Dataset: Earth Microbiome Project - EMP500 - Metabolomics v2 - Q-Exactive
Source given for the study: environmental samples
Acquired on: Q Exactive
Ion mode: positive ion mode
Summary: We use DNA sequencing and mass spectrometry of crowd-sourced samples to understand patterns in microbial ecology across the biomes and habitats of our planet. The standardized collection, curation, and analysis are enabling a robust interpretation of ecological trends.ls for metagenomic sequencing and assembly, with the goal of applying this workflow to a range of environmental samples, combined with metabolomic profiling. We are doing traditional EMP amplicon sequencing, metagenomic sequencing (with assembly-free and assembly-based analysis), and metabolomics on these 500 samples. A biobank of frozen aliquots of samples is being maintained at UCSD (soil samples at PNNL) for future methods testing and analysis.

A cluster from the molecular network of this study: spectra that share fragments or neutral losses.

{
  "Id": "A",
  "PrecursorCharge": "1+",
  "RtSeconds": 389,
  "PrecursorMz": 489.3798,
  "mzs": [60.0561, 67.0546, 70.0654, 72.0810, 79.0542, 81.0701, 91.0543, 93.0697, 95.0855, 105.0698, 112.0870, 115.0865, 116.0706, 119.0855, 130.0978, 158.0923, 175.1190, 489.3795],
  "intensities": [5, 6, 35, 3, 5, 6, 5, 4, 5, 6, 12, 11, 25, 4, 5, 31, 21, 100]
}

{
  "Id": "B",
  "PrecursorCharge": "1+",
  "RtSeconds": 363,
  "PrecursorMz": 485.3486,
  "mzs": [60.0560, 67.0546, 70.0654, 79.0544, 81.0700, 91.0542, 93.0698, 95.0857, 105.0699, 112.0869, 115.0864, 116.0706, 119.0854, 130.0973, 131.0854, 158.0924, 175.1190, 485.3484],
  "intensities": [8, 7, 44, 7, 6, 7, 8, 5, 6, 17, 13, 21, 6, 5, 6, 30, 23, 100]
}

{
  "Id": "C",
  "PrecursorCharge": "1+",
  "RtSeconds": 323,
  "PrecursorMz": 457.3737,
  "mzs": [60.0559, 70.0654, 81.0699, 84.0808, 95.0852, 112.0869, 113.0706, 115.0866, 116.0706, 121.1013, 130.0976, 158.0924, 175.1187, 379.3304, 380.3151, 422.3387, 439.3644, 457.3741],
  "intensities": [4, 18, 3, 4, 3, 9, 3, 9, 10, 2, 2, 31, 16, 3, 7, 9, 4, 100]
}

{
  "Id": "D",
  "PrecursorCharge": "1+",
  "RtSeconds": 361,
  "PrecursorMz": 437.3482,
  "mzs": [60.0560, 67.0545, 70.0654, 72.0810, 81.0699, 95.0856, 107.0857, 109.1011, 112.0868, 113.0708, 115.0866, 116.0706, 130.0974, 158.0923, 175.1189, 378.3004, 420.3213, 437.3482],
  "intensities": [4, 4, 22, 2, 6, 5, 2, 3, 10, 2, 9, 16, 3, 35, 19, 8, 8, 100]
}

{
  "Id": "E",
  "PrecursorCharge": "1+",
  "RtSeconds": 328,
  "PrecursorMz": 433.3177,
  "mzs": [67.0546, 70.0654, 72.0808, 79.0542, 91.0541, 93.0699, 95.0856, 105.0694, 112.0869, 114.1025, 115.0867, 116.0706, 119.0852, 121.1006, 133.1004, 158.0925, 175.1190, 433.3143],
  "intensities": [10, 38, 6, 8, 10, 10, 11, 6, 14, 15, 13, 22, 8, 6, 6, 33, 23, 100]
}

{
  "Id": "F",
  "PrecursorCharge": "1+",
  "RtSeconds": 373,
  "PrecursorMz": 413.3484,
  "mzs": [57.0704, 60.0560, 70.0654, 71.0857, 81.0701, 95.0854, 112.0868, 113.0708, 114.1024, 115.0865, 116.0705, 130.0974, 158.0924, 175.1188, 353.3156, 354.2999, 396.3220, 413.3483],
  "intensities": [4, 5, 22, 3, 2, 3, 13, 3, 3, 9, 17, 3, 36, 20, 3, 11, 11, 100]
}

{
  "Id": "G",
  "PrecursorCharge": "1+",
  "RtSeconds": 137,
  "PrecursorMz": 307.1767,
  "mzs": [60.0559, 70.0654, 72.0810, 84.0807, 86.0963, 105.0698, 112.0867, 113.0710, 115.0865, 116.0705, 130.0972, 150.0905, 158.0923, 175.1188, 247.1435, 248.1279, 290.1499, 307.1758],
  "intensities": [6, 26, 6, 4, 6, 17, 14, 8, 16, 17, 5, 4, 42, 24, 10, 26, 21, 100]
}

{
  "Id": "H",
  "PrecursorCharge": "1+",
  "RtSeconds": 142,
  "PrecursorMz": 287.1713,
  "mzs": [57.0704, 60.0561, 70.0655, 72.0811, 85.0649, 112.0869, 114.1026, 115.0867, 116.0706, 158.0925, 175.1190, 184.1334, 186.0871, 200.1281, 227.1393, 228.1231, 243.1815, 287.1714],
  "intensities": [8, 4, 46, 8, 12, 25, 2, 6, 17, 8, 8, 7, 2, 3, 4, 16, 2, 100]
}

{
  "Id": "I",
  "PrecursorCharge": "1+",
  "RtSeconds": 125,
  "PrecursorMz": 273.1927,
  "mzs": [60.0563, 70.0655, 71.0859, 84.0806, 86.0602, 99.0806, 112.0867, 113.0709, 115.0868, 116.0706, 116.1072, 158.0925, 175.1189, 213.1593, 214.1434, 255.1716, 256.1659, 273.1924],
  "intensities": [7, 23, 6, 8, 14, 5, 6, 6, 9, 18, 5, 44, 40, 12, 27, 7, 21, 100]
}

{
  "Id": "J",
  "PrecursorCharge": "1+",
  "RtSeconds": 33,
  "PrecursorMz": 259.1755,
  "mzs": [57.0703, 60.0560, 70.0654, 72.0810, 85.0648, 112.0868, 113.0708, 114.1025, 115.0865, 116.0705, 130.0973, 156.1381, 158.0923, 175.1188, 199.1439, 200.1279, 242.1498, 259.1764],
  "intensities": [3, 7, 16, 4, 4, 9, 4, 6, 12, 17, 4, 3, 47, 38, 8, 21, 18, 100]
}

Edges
D vs F: delta m/z 23.9998, +C2
F vs J: delta m/z 154.1729, +C11H22
F vs G: delta m/z 106.1717, +C7H22
C vs F: delta m/z 44.0252, +C2H4O
F vs I: delta m/z 140.1558, +C10H20
B vs D: delta m/z 48.0004, +C4
A vs D: delta m/z 52.0316, +C4H4
D vs E: delta m/z 4.0305, +H4
H vs J: delta m/z 27.9958, +CO

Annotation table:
F: Neutral formula C22H44N4O3 ([M+H]+); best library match C16:0 N-Acyl Arginine, SMILES CCCCCCCCCCCCCCCC(=O)NC(CCCNC(=N)N)C(=O)O. Chain isomers are possible.
D: C24H45N4O3+; most likely C24H44N4O3 as [M+H]+. No structure assigned. Class: Carboxylic acids and derivatives.
J: Arg-C5:0, C11H22N4O3, [M+H]+, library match (level 2). SMILES CCCCC(=O)NC(CCCNC(=N)N)C(=O)O
G: C15H23N4O3+; most likely C15H22N4O3 as [M+H]+. No structure assigned. Class: Carboxylic acids and derivatives.
C: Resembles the [M+H]+ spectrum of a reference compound (CC(CCC(=O)NC(CCCN=C(N)N)C(=O)O)C1CCC2C3CCC4CC(O)CCC4(C)C3CCC12C, m/z 533.4061); the precursor differs by -C6H4. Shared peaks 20, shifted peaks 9. Formula C24H48N4O4, [M+H]+. The scaffold is a hypothesis.
I: Level 3: C12H24N4O3 | [M+H]+ | Arg-C6:0 or isomer | CCCCCC(=O)NC(CCCNC(=N)N)C(=O)O
B: [M+H]+ of FA 22:6 amide of arginine, C28H44N4O3; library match, given at the level the spectrum supports. Belongs to N-acyl amide.
A: C28H49N4O3+; most likely C28H48N4O3 as [M+H]+. No structure assigned. Class: Carboxylic acids and derivatives.
E: FA 18:4 amide of arginine, C24H40N4O3, [M+H]+ (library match). The chain is known only by its carbons and double bonds. (N-acyl amide)
H: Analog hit: Arg-C5:0 | CCCCC(=O)NC(CCCNC(=N)N)C(=O)O | [M+H]+ | delta +27.9949 | +CO. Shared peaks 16, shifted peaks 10. So [M+H]+ of C12H22N4O4. Treat the relationship as a lead only.
